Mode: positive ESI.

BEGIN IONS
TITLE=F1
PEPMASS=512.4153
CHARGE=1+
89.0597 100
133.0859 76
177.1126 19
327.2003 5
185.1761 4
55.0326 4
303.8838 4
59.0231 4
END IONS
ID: Ion C26H58NO8+, likely [M+NH4]+ of C26H54O8; structure open. Class: Organooxygen compounds. (p = 0.96). Elutes at 8.0 min.
Peak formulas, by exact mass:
m/z 89.0597 C4H9O2+
m/z 133.0859 C6H13O3+
m/z 177.1126 C8H17O4+
Candidates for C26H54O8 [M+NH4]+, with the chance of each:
Dodecylheptaglycol, CCCCCCCCCCCCOCCOCCOCCOCCOCCOCCOCCO: 0.30
CCCCCCCCCCC(C)OCCOCCOCCOCCOCCOCCOCCO (in silico): 0.05
not listed: 0.65

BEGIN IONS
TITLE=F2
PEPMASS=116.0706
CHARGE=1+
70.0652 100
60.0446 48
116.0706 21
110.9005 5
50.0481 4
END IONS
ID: Ion C5H10NO2+, likely [M+H]+ of C5H9NO2; structure open. Class: Carboxylic acids and derivatives. (p = 0.98). Elutes at 7.8 min.
Peak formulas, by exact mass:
m/z 60.0446 C2H6NO+ (C3H4O lost)
m/z 70.0652 C4H8N+ (CH2O2 lost)
m/z 116.0706 C5H10NO2+ precursor
Candidates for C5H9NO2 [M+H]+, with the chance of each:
Proline, O=C(O)C1CCCN1: 0.36
2-(azetidin-1-yl)acetic acid, O=C(O)CN1CCC1: 0.05
not listed: 0.59

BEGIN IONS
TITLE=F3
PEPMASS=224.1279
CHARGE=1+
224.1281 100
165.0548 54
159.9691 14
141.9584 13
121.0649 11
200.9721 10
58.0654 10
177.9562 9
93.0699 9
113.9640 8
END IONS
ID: The ion is C12H18NO3+. (p = 1.00). Elutes at 7.8 min.
Peak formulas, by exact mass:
m/z 58.0654 C3H8N+
m/z 93.0699 C7H9+
m/z 121.0649 C8H9O+
m/z 165.0548 C9H9O3+ (C3H9N lost)
m/z 224.1281 C12H18NO3+ precursor

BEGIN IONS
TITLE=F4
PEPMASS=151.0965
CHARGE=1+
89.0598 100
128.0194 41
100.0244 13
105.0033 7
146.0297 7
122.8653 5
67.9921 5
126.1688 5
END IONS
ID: Ion C6H15O4+, likely [M+H]+ of C6H14O4; structure open. Class: Organooxygen compounds. (p = 0.96). Elutes at 7.9 min.
Peak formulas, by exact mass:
m/z 89.0598 C4H9O2+ (C2H6O2 lost)
Candidates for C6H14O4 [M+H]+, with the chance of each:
Triethylene glycol, OCCOCCOCCO: 0.61
not listed: 0.39

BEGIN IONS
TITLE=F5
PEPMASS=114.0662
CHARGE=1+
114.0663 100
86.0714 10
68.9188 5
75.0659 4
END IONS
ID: Ion C4H8N3O+, likely [M+H]+ of C4H7N3O; structure open. (p = 0.98). Elutes at 7.9 min.
Peak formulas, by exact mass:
m/z 86.0714 C3H8N3+ (CO lost)
m/z 114.0663 C4H8N3O+ precursor
Candidates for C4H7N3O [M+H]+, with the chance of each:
Creatinine, CN1CC(=O)NC1=N: 0.30
not listed: 0.70

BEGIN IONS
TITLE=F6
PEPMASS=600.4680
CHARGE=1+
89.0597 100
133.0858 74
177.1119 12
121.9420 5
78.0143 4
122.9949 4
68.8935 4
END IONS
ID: [M+NH4]+ of C30H62O10: Polidocanol, CCCCCCCCCCCCOCCOCCOCCOCCOCCOCCOCCOCCOCCO, or an isomer much like it. Class: Organooxygen compounds. (p = 0.97). Elutes at 7.7 min.
Peak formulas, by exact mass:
m/z 89.0597 C4H9O2+
m/z 133.0858 C6H13O3+
m/z 177.1119 C8H17O4+
Candidates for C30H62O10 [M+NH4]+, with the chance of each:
Polidocanol, CCCCCCCCCCCCOCCOCCOCCOCCOCCOCCOCCOCCOCCO: 0.44
not listed: 0.56

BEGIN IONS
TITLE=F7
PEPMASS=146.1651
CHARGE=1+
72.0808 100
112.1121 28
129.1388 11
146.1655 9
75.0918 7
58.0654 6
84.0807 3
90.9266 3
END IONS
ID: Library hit: spermidine; C7H19N3; [M+H]+; NCCCCNCCCN. Class: Organonitrogen compounds. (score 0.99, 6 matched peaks). Elutes at 7.9 min.
Peak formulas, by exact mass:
m/z 58.0654 C3H8N+ (C4H12N2 lost)
m/z 72.0808 C4H10N+ from *CCCCN
m/z 75.0918 C3H11N2+ (C4H9N lost)
m/z 129.1388 C7H17N2+ (NH3 lost)
m/z 146.1655 C7H20N3+ precursor

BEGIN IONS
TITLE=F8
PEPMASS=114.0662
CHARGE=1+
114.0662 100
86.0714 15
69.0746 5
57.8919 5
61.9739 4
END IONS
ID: Ion C4H8N3O+, likely [M+H]+ of C4H7N3O; structure open. (p = 0.98). Elutes at 7.8 min.
Peak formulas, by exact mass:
m/z 86.0714 C3H8N3+ (CO lost)
m/z 114.0662 C4H8N3O+ precursor
Candidates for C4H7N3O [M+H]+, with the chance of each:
Creatinine, CN1CC(=O)NC1=N: 0.30
not listed: 0.70

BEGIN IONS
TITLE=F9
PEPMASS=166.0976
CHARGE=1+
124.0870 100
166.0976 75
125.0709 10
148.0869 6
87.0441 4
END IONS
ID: Ion C8H12N3O+, likely [M+H]+ of C8H11N3O; structure open. (p = 0.99). Elutes at 7.8 min.
Peak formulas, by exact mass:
m/z 124.0870 C6H10N3+ (C2H2O lost)
m/z 125.0709 C6H9N2O+ (C2H3N lost)
m/z 148.0869 C8H10N3+ (H2O lost)
m/z 166.0976 C8H12N3O+ precursor
Candidates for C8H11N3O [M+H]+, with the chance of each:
N-(4,6-dimethylpyrimidin-2-yl)acetamide, CC(=O)Nc1nc(C)cc(C)n1: 0.05
N-(2,5-dimethylpyrimidin-4-yl)acetamide, CC(=O)Nc1nc(C)ncc1C (in silico): 0.05
not listed: 0.90

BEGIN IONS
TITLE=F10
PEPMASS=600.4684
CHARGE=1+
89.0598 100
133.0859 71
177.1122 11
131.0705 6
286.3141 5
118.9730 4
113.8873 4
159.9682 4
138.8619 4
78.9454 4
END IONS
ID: [M+NH4]+ of C30H62O10: Polidocanol, CCCCCCCCCCCCOCCOCCOCCOCCOCCOCCOCCOCCOCCO, or an isomer much like it. Class: Organooxygen compounds. (p = 0.96). Elutes at 7.9 min.
Peak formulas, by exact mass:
m/z 89.0598 C4H9O2+
m/z 131.0705 C6H11O3+
m/z 133.0859 C6H13O3+
m/z 177.1122 C8H17O4+
Candidates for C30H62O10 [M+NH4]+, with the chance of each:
Polidocanol, CCCCCCCCCCCCOCCOCCOCCOCCOCCOCCOCCOCCOCCO: 0.43
not listed: 0.57

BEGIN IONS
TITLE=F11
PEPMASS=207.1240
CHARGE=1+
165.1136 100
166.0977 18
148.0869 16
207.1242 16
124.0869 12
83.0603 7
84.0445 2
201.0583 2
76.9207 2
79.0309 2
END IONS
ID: Ion C10H15N4O+, likely [M+H]+ of C10H14N4O; structure open. (p = 0.80). Elutes at 7.9 min.
Peak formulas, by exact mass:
m/z 83.0603 C4H7N2+
m/z 124.0869 C6H10N3+ (C4H5NO lost)
m/z 148.0869 C8H10N3+ (C2H5NO lost)
m/z 165.1136 C8H13N4+ (C2H2O lost)
m/z 166.0977 C8H12N3O+ (C2H3N lost)
m/z 207.1242 C10H15N4O+ precursor

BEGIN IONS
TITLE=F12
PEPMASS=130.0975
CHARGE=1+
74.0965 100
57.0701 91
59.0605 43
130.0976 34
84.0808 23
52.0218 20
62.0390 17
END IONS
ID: The ion is C5H12N3O+. (p = 0.99). Elutes at 7.8 min.
Peak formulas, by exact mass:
m/z 57.0701 C4H9+ (CH3N3O lost)
m/z 59.0605 C2H7N2+ (C3H5NO lost)
m/z 74.0965 C4H12N+ (CN2O lost)
m/z 130.0976 C5H12N3O+ precursor

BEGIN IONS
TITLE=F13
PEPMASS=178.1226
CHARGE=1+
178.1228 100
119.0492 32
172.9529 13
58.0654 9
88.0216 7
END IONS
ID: Ion C11H16NO+, likely [M+H]+ of C11H15NO; structure open. (p = 0.94). Elutes at 7.9 min.
Peak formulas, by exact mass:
m/z 58.0654 C3H8N+
m/z 119.0492 C8H7O+ (C3H9N lost)
m/z 178.1228 C11H16NO+ precursor

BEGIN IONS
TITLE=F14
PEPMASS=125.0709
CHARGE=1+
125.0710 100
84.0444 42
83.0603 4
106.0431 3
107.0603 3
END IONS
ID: The ion is C6H9N2O+. (p = 1.00). Elutes at 7.7 min.
Peak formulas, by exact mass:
m/z 83.0603 C4H7N2+ (C2H2O lost)
m/z 84.0444 C4H6NO+ (C2H3N lost)
m/z 107.0603 C6H7N2+ (H2O lost)
m/z 125.0710 C6H9N2O+ precursor

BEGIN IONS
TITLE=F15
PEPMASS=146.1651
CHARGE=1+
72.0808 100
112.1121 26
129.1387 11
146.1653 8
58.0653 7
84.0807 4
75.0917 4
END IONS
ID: Level 2: spermidine | C7H19N3 | [M+H]+ | NCCCCNCCCN. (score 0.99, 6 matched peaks). Elutes at 7.7 min.
Peak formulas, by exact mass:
m/z 58.0653 C3H8N+ (C4H12N2 lost)
m/z 72.0808 C4H10N+ from *CCCCN
m/z 75.0917 C3H11N2+ (C4H9N lost)
m/z 129.1387 C7H17N2+ (NH3 lost)
m/z 146.1653 C7H20N3+ precursor

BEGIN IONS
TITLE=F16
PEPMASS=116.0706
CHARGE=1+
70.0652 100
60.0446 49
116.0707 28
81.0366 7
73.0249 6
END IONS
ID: Ion C5H10NO2+, likely [M+H]+ of C5H9NO2; structure open. (p = 0.98). Elutes at 7.9 min.
Peak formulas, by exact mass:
m/z 60.0446 C2H6NO+ (C3H4O lost)
m/z 70.0652 C4H8N+ (CH2O2 lost)
m/z 116.0707 C5H10NO2+ precursor
Candidates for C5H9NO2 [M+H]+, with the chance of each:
Proline, O=C(O)C1CCCN1: 0.36
2-(azetidin-1-yl)acetic acid, O=C(O)CN1CCC1: 0.05
Allylglycine, C=CCC(N)C(=O)O: 0.04
not listed: 0.55

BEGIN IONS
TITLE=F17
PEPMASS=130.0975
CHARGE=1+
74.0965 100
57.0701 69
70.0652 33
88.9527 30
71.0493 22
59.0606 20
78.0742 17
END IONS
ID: The ion is C5H12N3O+. (p = 0.99). Elutes at 7.7 min.
Peak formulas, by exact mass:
m/z 57.0701 C4H9+ (CH3N3O lost)
m/z 59.0606 C2H7N2+ (C3H5NO lost)
m/z 70.0652 C4H8N+ (CH4N2O lost)
m/z 71.0493 C4H7O+ (CH5N3 lost)
m/z 74.0965 C4H12N+ (CN2O lost)

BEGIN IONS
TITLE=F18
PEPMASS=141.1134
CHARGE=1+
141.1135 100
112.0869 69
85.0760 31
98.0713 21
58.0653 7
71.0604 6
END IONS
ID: [M+H]+ of Methenamine (C6H12N4); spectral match. C1N2CN3CN1CN(C2)C3. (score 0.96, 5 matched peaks). Elutes at 8.0 min.
Peak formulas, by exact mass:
m/z 58.0653 C3H8N+ (C3H5N3 lost)
m/z 71.0604 C3H7N2+ (C3H6N2 lost)
m/z 85.0760 C4H9N2+ (C2H4N2 lost)
m/z 98.0713 C4H8N3+ (C2H5N lost)
m/z 112.0869 C5H10N3+ (CH3N lost)
m/z 141.1135 C6H13N4+ precursor

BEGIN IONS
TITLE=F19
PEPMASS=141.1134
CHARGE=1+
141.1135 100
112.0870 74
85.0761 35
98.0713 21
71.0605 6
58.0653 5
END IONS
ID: Methenamine, C6H12N4, [M+H]+, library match (level 2). SMILES N12CN3CN(CN(C3)C1)C2. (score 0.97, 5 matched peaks). Elutes at 7.8 min.
Peak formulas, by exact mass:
m/z 58.0653 C3H8N+ (C3H5N3 lost)
m/z 71.0605 C3H7N2+ (C3H6N2 lost)
m/z 85.0761 C4H9N2+ (C2H4N2 lost)
m/z 98.0713 C4H8N3+ (C2H5N lost)
m/z 112.0870 C5H10N3+ (CH3N lost)
m/z 141.1135 C6H13N4+ precursor

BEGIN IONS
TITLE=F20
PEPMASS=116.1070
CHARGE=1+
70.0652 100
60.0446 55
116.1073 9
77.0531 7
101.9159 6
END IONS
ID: The ion is C6H14NO+. (p = 1.00). Elutes at 7.8 min.
Peak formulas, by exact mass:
m/z 60.0446 C2H6NO+ (C4H8 lost)
m/z 70.0652 C4H8N+ (C2H6O lost)
m/z 116.1073 C6H14NO+ precursor

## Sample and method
Source: Komagataella phaffii
Mass spectrometer: Q Exactive HF
Sample: carbon isotope: 12C (unlabelled); method: HILIC BEH Amide, positive mode, ddMS2, Q Exactive HF
Data set: Komagataella phaffii metabolites BEH Amide 10mM HCOONH4 15min
Keywords: yeast, HILIC, metabolites
